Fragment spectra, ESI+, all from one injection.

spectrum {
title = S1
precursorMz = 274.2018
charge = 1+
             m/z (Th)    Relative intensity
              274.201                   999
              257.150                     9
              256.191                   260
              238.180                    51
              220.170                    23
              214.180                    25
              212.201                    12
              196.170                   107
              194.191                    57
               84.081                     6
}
Assigned ions: 256.191 C14H26NO3+, 196.170 C12H22NO+. Likely formula C14H27NO4 ([M+H]+, ion C14H28NO4+). Estimated probability 0.94. tR 150 s.

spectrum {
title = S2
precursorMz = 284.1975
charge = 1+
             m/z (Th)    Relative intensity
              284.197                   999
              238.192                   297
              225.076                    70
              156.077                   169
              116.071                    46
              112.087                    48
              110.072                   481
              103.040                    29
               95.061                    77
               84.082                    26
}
Fragment formulas: 238.192 C13H24N3O+, 110.072 C5H8N3+. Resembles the [M+H]+ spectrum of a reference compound (CCCCCC(CC)NC(Cc1cnc[nH]1)C(=O)O, m/z 268.2020); the precursor differs by +O. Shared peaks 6, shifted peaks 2. So [M+H]+ of C14H25N3O3. Reads as an extra oxygen (hydroxylated or oxidized form). The formula is firmer than the structure. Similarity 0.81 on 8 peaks. tR 150 s.

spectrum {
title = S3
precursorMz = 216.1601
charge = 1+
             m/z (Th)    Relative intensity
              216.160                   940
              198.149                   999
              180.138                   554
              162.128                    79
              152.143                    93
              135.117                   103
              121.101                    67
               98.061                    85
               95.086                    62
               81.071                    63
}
Peaks explained: 198.149 C11H20NO2+, 180.138 C11H18NO+, 162.128 C11H16N+, 152.143 C10H18N+, 135.117 C10H15+, 98.061 C5H8NO+. The ion is C11H22NO3+. Estimated probability 1.00. tR 179 s.

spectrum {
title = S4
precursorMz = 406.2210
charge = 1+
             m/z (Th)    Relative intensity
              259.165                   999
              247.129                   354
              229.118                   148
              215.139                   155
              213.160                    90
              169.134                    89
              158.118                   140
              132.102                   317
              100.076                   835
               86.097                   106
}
Likely formula C17H31N3O8 ([M+H]+, ion C17H32N3O8+). Estimated probability 0.92. tR 178 s.

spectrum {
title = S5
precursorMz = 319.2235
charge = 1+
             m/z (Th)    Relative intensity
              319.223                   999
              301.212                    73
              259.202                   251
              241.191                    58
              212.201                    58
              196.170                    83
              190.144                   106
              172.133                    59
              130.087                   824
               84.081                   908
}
Main product ions: 259.202 C13H27N2O3+, 190.144 C9H20NO3+, 130.087 C6H12NO2+, 84.081 C5H10N+. Likely formula C15H30N2O5 ([M+H]+, ion C15H31N2O5+). Likely class: Carboxylic acids and derivatives. Estimated probability 0.99. tR 150 s.

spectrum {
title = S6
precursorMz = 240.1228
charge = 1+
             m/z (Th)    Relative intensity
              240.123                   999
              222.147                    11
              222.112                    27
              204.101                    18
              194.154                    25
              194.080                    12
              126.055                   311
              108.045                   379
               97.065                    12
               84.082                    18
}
Fragment formulas: 126.055 C6H8NO2+, 108.045 C6H6NO+, 84.082 C5H10N+. Likely formula C12H17NO4 ([M+H]+, ion C12H18NO4+). Estimated probability 0.96. tR 158 s.

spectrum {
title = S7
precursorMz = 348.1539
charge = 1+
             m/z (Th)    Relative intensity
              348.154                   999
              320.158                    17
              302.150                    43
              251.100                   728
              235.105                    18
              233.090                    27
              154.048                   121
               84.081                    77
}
Peaks explained: 251.100 C10H16N2NaO4+, 154.048 C5H9NNaO3+, 84.081 C5H10N+. Likely formula C15H23N3O5 ([M+Na]+, ion C15H23N3NaO5+). Estimated probability 0.97. tR 159 s.
Ranked candidates for C15H23N3O5 [M+Na]+: 20% O=C(O)C1CCCN1C(=O)C1CCCN1C(=O)C1CC(O)CN1; 9% CC(=O)NC(C)C(=O)N1CCCC1C(=O)N1CCCC1C(=O)O (in silico); 71% other

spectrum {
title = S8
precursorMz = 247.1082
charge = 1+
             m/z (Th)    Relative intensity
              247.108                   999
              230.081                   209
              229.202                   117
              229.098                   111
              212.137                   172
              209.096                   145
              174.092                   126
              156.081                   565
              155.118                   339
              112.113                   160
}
Fragments: 230.081 C13H12NO3+, 174.092 C11H12NO+, 156.081 C11H10N+. Likely formula C13H14N2O3 ([M+H]+, ion C13H15N2O3+). Estimated probability 0.90. tR 163 s.

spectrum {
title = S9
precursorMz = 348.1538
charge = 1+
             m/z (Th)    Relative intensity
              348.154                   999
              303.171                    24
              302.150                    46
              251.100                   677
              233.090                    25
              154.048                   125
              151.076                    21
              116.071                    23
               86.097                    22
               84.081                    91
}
Assigned ions: 251.100 C10H16N2NaO4+, 154.048 C5H9NNaO3+, 84.081 C5H10N+. Likely formula C15H23N3O5 ([M+Na]+, ion C15H23N3NaO5+). Estimated probability 0.97. tR 164 s.
Ranked candidates for C15H23N3O5 [M+Na]+: 20% O=C(O)C1CCCN1C(=O)C1CCCN1C(=O)C1CC(O)CN1; 9% CC(=O)NC(C)C(=O)N1CCCC1C(=O)N1CCCC1C(=O)O (in silico); 71% other

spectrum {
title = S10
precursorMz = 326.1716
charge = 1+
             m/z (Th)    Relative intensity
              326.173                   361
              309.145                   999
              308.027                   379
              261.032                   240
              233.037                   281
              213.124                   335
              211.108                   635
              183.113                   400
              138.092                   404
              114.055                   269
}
Fragment formulas: 309.145 C15H21N2O5+, 211.108 C10H15N2O3+. Likely formula C15H23N3O5 ([M+H]+, ion C15H24N3O5+). Estimated probability 0.94. tR 162 s.

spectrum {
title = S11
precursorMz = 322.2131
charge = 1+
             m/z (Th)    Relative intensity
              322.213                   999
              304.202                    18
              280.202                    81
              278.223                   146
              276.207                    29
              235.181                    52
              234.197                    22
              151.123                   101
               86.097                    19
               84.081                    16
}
Main product ions: 280.202 C15H26N3O2+, 278.223 C16H28N3O+, 235.181 C14H23N2O+, 151.123 C9H15N2+. Ion formula probably C17H28N3O3+. Estimated probability 0.77. tR 164 s.
Ranked candidates for C17H27N3O3 [M+H]+: 16% CC(=O)NC(CCCCNCCCCc1cccnc1)C(=O)O (in silico); 84% other

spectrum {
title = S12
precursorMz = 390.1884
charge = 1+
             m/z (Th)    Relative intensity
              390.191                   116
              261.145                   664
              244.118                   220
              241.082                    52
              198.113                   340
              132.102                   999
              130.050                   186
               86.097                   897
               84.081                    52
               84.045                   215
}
Main product ions: 261.145 C11H21N2O5+, 132.102 C6H14NO2+, 86.097 C5H12N+. Likely formula C16H27N3O8 ([M+H]+, ion C16H28N3O8+). Likely class: Carboxylic acids and derivatives. Estimated probability 0.99. tR 167 s.
Ranked candidates for C16H27N3O8 [M+H]+: 19% CC(C)CC(NC(=O)CCC(NC(=O)CCC(N)C(=O)O)C(=O)O)C(=O)O (in silico); 81% other

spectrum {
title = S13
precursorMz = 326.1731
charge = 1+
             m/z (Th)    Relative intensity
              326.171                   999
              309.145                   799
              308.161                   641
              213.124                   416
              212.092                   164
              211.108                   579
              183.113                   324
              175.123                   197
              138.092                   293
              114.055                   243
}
Fragment formulas: 309.145 C15H21N2O5+, 308.161 C15H22N3O4+, 211.108 C10H15N2O3+. Likely formula C15H23N3O5 ([M+H]+, ion C15H24N3O5+). Estimated probability 0.97. tR 156 s.

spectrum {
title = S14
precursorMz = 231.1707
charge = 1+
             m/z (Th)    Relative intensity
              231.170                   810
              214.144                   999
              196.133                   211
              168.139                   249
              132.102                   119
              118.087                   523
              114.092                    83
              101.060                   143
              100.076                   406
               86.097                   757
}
Fragments: 214.144 C11H20NO3+, 118.087 C5H12NO2+, 86.097 C5H12N+. Likely formula C11H22N2O3 ([M+H]+, ion C11H23N2O3+). Estimated probability 0.95. tR 160 s.

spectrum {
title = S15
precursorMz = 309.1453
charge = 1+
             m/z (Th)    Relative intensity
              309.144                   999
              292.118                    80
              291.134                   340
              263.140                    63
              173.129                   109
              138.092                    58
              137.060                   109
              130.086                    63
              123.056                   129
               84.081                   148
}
Assigned ions: 291.134 C15H19N2O4+, 84.081 C5H10N+. Ion formula probably C15H21N2O5+. Estimated probability 0.64. tR 153 s.

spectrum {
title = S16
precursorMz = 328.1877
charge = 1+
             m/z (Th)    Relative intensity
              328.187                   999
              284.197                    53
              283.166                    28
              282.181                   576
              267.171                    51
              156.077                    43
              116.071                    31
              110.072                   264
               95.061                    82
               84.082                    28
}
Level 3: related to the [M+H]+ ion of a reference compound, CCCCCCCCC(=O)NC(Cc1c[nH]cn1)C(=O)O, with +O2 (+31.9898 Da). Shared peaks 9, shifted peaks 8. Ion C15H26N3O5+, neutral C15H25N3O5. Most simply two more oxygens, position undetermined. Treat the relationship as a lead only. tR 146 s.

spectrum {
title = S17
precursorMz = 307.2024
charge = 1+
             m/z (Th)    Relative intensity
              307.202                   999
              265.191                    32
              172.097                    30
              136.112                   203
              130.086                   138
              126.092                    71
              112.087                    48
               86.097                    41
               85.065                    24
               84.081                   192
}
Main product ions: 265.191 C15H25N2O2+, 136.112 C9H14N+, 130.086 C6H12NO2+, 126.092 C7H12NO+, 86.097 C5H12N+, 84.081 C5H10N+. Likely formula C17H26N2O3 ([M+H]+, ion C17H27N2O3+). Estimated probability 0.98. tR 178 s.
Ranked candidates for C17H26N2O3 [M+H]+: 19% CC(=O)NC(CCCCNCCCc1ccccc1)C(=O)O (in silico); 81% other

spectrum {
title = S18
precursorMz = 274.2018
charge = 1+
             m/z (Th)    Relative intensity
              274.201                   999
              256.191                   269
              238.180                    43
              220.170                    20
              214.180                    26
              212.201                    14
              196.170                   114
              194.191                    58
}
Main product ions: 256.191 C14H26NO3+, 196.170 C12H22NO+. Likely formula C14H27NO4 ([M+H]+, ion C14H28NO4+). Estimated probability 0.94. tR 156 s.

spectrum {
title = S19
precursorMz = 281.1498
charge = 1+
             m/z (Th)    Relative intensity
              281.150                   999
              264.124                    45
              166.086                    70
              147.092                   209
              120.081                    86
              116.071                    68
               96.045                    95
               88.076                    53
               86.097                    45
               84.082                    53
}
Main product ions: 147.092 C9H11N2+, 96.045 C5H6NO+. Likely formula C14H20N2O4 ([M+H]+, ion C14H21N2O4+). Estimated probability 0.72. tR 157 s.
Ranked candidates for C14H20N2O4 [M+H]+: 47% NCCCC(NC(Cc1ccccc1)C(=O)O)C(=O)O; 53% other

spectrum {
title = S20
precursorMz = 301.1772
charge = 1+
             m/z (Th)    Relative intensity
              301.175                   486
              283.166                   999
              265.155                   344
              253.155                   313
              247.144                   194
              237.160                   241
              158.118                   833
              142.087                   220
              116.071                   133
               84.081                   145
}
Fragments: 283.166 C14H23N2O4+, 265.155 C14H21N2O3+, 253.155 C13H21N2O3+, 237.160 C13H21N2O2+, 158.118 C8H16NO2+, 142.087 C7H12NO2+. The ion is C14H25N2O5+. Estimated probability 0.99. tR 155 s.

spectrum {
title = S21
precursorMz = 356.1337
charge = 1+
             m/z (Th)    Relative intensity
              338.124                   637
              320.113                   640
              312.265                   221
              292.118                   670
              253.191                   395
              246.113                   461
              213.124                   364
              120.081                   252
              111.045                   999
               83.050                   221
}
Peaks explained: 338.124 C16H20NO7+, 320.113 C16H18NO6+, 292.118 C15H18NO5+, 111.045 C6H7O2+. Likely formula C16H21NO8 ([M+H]+, ion C16H22NO8+). Likely class: Carboxylic acids and derivatives. Estimated probability 0.96. tR 149 s.
Ranked candidates for C16H21NO8 [M+H]+: 10% COC1C(C(=O)NC(Cc2ccccc2)C(=O)O)OC(O)C(O)C1O (in silico); 3% COC1C(O)OC(C(=O)NC(Cc2ccccc2)C(=O)O)C(O)C1O (in silico); 87% other

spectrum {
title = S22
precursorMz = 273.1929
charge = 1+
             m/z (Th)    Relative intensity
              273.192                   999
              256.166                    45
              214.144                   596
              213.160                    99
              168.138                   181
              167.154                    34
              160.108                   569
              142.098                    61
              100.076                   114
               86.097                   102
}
Peaks explained: 214.144 C11H20NO3+, 213.160 C11H21N2O2+, 168.138 C10H18NO+, 160.108 C6H14N3O2+, 100.076 C5H10NO+, 86.097 C5H12N+. Likely formula C12H24N4O3 ([M+H]+, ion C12H25N4O3+). Estimated probability 0.96. tR 190 s.
Ranked candidates for C12H24N4O3 [M+H]+: 18% CCC(C)C(NC(=O)CCCCNC(=N)N)C(=O)O (in silico); 4% CC(C)CC(NC(=O)CCCCNC(=N)N)C(=O)O (in silico); 78% other

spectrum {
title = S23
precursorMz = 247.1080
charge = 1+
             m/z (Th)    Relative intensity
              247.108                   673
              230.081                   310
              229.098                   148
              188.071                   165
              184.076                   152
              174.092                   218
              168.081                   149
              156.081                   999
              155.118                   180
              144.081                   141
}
Assigned ions: 230.081 C13H12NO3+, 188.071 C11H10NO2+, 174.092 C11H12NO+, 156.081 C11H10N+. Likely formula C13H14N2O3 ([M+H]+, ion C13H15N2O3+). Estimated probability 0.91. tR 158 s.
Ranked candidates for C13H14N2O3 [M+H]+: 43% O=C(O)C1Cc2c([nH]c3ccccc23)C(CO)N1; 4% 2-amino-5-(1H-indol-3-yl)-4-oxopentanoic acid, NC(CC(=O)Cc1c[nH]c2ccccc12)C(=O)O; 53% other

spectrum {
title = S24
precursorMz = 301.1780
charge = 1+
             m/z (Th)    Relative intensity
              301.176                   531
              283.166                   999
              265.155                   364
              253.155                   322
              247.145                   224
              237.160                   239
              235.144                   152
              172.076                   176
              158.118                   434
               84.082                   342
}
Fragments: 283.166 C14H23N2O4+, 265.155 C14H21N2O3+, 253.155 C13H21N2O3+, 237.160 C13H21N2O2+, 158.118 C8H16NO2+, 84.082 C5H10N+. The ion is C14H25N2O5+. Estimated probability 0.99. tR 149 s.

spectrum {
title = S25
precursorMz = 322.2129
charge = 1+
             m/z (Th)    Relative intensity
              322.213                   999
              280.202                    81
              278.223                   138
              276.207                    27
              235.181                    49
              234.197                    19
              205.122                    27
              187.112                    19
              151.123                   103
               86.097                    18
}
Fragment formulas: 280.202 C15H26N3O2+, 278.223 C16H28N3O+, 235.181 C14H23N2O+, 151.123 C9H15N2+. Ion formula probably C17H28N3O3+. Estimated probability 0.77. tR 158 s.
Ranked candidates for C17H27N3O3 [M+H]+: 16% CC(=O)NC(CCCCNCCCCc1cccnc1)C(=O)O (in silico); 84% other

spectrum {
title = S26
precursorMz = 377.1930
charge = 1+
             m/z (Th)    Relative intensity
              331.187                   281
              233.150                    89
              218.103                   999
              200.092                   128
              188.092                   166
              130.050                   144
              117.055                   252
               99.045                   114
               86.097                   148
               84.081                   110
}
Likely formula C16H28N2O8 ([M+H]+, ion C16H29N2O8+). Likely class: Carboxylic acids and derivatives. Estimated probability 0.96. tR 161 s.

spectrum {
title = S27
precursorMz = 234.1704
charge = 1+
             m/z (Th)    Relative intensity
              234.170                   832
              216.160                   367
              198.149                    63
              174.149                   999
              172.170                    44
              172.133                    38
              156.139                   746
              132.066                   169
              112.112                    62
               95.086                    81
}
Fragment formulas: 216.160 C11H22NO3+, 174.149 C9H20NO2+, 156.139 C9H18NO+, 132.066 C5H10NO3+. Likely formula C11H23NO4 ([M+H]+, ion C11H24NO4+). Estimated probability 0.98. tR 173 s.
Ranked candidates for C11H23NO4 [M+H]+: 10% CCCCCC(O)C(CC(=O)O)NCCO (in silico); 90% other

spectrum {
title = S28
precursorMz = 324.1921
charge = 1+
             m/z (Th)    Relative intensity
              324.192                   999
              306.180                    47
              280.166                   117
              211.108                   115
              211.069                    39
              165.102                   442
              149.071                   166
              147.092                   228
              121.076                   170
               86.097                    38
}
Fragments: 280.166 C14H22N3O3+, 211.108 C10H15N2O3+, 165.102 C9H13N2O+, 149.071 C8H9N2O+, 147.092 C9H11N2+, 121.076 C7H9N2+. Likely formula C16H25N3O4 ([M+H]+, ion C16H26N3O4+). Likely class: Carboxylic acids and derivatives. Estimated probability 0.80. tR 185 s.

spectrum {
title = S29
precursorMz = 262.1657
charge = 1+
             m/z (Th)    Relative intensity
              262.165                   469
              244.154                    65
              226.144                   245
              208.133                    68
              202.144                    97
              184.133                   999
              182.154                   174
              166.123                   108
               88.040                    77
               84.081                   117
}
Fragments: 226.144 C12H20NO3+, 184.133 C10H18NO2+, 182.154 C11H20NO+, 84.081 C5H10N+. The ion is C12H24NO5+. Estimated probability 1.00. tR 186 s.

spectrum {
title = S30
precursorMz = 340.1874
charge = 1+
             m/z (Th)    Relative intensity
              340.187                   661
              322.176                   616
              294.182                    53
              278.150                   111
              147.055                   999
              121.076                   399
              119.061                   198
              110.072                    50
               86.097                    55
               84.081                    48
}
Likely formula C16H25N3O5 ([M+H]+, ion C16H26N3O5+). Estimated probability 0.87. tR 171 s.

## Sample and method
Species: Mus musculus
Acquired on: Q Exactive
Preparation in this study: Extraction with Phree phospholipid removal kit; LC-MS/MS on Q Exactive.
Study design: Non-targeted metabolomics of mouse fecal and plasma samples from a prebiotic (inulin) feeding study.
Material: feces
Extract: Phree phospholipid removal kit
Treatment: inulin prebiotic
Study: Plasma and Fecal Samples
